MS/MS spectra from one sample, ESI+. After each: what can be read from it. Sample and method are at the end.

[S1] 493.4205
93.069	7	C7H9+
95.085	70	C7H11+
97.101	22	C7H13+
107.085	8	C8H11+
109.101	41	C8H13+
111.116	7	C8H15+
121.101	28	C9H13+
123.116	14	C9H15+
135.116	21	C10H15+
137.131	12	C10H17+
149.131	10	C11H17+
155.142	21	C10H19O+
163.147	5	C12H19+
183.173	17	C12H23O+
219.210	7	C16H27+
237.219	9	C16H29O+
265.251	9	C18H33O+
493.422	100	precursor
Interpretation: Composition C31H57O4+; not identified further. Estimated probability 0.98. Observed at 3839 s.

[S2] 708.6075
95.085	12	C7H11+
109.101	9	C8H13+
123.116	5	C9H15+
137.132	4
155.142	11	C10H19O+
183.173	8	C12H23O+
184.072	32
185.076	8
237.220	4
263.235	8	C18H31O+
409.329	4
411.344	83	C25H47O4+
437.360	40	C27H49O4+
465.391	28	C29H53O4+
491.407	93	C31H55O4+
493.422	16	C31H57O4+
519.438	100	C33H59O4+
547.469	4
Interpretation: Lipid: TG 40:2 (C43H78O6, [M+NH4]+). Observed at 3851 s.

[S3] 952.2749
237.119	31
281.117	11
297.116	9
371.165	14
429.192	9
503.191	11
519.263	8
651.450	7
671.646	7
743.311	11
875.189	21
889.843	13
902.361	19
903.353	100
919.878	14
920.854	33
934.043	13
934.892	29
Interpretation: No annotation. Observed at 3808 s.

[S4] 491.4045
93.069	13	C7H9+
95.085	100	C7H11+
97.101	10	C7H13+
107.085	11	C8H11+
109.100	35	C8H13+
121.100	16	C9H13+
123.116	19	C9H15+
133.100	11	C10H13+
135.116	15	C10H15+
137.131	27	C10H17+
149.131	11	C11H17+
155.142	46	C10H19O+
161.131	10	C12H17+
163.147	11	C12H19+
175.146	9	C13H19+
245.225	11	C18H29+
263.235	26	C18H31O+
491.406	80	precursor
Interpretation: Composition C31H55O4+; not identified further. Class: Glycerolipids. Estimated probability 0.98. Observed at 3862 s.

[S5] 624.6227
95.085	3	C7H11+
97.101	1	C7H13+
109.101	2	C8H13+
123.116	1	C9H15+
254.282	2	C17H36N+
266.282	20	C18H36N+
284.293	39	C18H38NO+
302.303	9	C18H40NO2+
340.355	20	C22H46NO+
588.603	7	C40H78NO+ (2 H2O lost)
606.614	100	C40H80NO2+ (H2O lost)
Interpretation: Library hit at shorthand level: Cer 40:0;O2 | C40H81NO3 | [M+H]+. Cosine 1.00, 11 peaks. Observed at 3838 s.

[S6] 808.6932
93.069	1
95.085	2
107.085	1
109.101	1
121.100	1
124.999	1
135.116	1
184.072	20	C9H12O4+•
252.267	13	C17H34N+
264.267	100	C18H34N+
266.282	2
278.282	6	C19H36N+
282.277	11	C18H36NO+
292.298	1
382.402	2
630.650	2
Interpretation: Likely formula C49H95NO8 ([M+H-H2O]+, ion C49H94NO7+). Estimated probability 0.95. Observed at 3834 s.

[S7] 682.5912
95.085	9	C7H11+
97.101	2
109.100	6	C8H13+
121.100	2
123.116	2
135.116	3
137.131	2
155.142	7	C10H19O+
183.173	9	C12H23O+
209.188	2
219.209	2
237.219	7	C16H29O+
383.313	3
411.344	72	C25H47O4+
437.360	3
439.375	20	C27H51O4+
465.391	100	C29H53O4+
493.422	78	C31H57O4+
Interpretation: Level 3: TG 38:1 | C41H76O6 | [M+NH4]+. Sum composition; the individual chains are not resolved. Observed at 3830 s.

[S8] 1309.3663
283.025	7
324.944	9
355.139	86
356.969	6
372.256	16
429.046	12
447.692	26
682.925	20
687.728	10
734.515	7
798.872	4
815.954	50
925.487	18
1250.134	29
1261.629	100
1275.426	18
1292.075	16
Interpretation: Unknown. Observed at 3897 s.

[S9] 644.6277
250.252	1
252.267	12	C17H34N+
264.267	100	C18H34N+
266.282	1
278.283	9	C19H36N+
282.277	19	C18H36NO+
296.293	2
626.620	2
644.634	1	precursor
Interpretation: Fragments are those of a ceramide. Mass fits Cer 18:1;O2/25:1, C43H83NO3, as [M+H-H2O]+. Observed at 3852 s.

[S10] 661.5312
95.085	6	C7H11+
97.101	1	C7H13+
109.101	5	C8H13+
111.116	1
123.116	2	C9H15+
137.132	1
155.142	4	C10H19O+
165.162	1
183.173	4	C12H23O+
211.204	2	C14H27O+
411.344	15	C25H47O4+
433.326	9	C25H46NaO4+
439.375	31	C27H51O4+
461.357	21	C27H50NaO4+
467.406	16
489.388	12	C29H54NaO4+
661.534	100	precursor
Interpretation: Tentative composition C39H74NaO6+. Observed at 3823 s.

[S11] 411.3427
95.085	100	C7H11+
97.101	10	C7H13+
99.080	1
109.101	47	C8H13+
123.116	10	C9H15+
135.115	1
137.132	19	C10H17+
155.142	44	C10H19O+
165.162	6	C12H21+
183.173	27	C12H23O+
217.016	1
231.210	1
411.344	60	precursor
Interpretation: Composition C25H47O4+; not identified further. Class: Glycerolipids. Estimated probability 0.99. Observed at 3822 s.

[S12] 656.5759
95.085	20	C7H11+
97.101	4
109.101	14	C8H13+
111.116	2
123.116	5	C9H15+
137.132	7	C10H17+
155.142	14	C10H19O+
165.163	3
183.173	17	C12H23O+
211.204	9	C14H27O+
257.209	2
262.251	14	C18H32N+
264.267	6	C18H34N+
280.262	2
383.313	6	C23H43O4+
411.344	60	C25H47O4+
439.375	100	C27H51O4+
467.406	66	C29H55O4+
Interpretation: Lipid: TG 36:0 (C39H74O6, [M+NH4]+). Only the total of carbons and double bonds is known. Observed at 3824 s.

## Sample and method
Source: Mus musculus
Preparation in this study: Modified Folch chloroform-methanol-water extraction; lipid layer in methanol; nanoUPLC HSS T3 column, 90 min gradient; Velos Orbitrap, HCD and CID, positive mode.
Material: lung
Strain: C57BL/6J
Method: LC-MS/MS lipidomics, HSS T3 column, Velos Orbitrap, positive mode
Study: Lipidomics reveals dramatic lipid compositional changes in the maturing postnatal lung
Keywords: lipidomics, metabolomics, lung, development, proteomics
Accession: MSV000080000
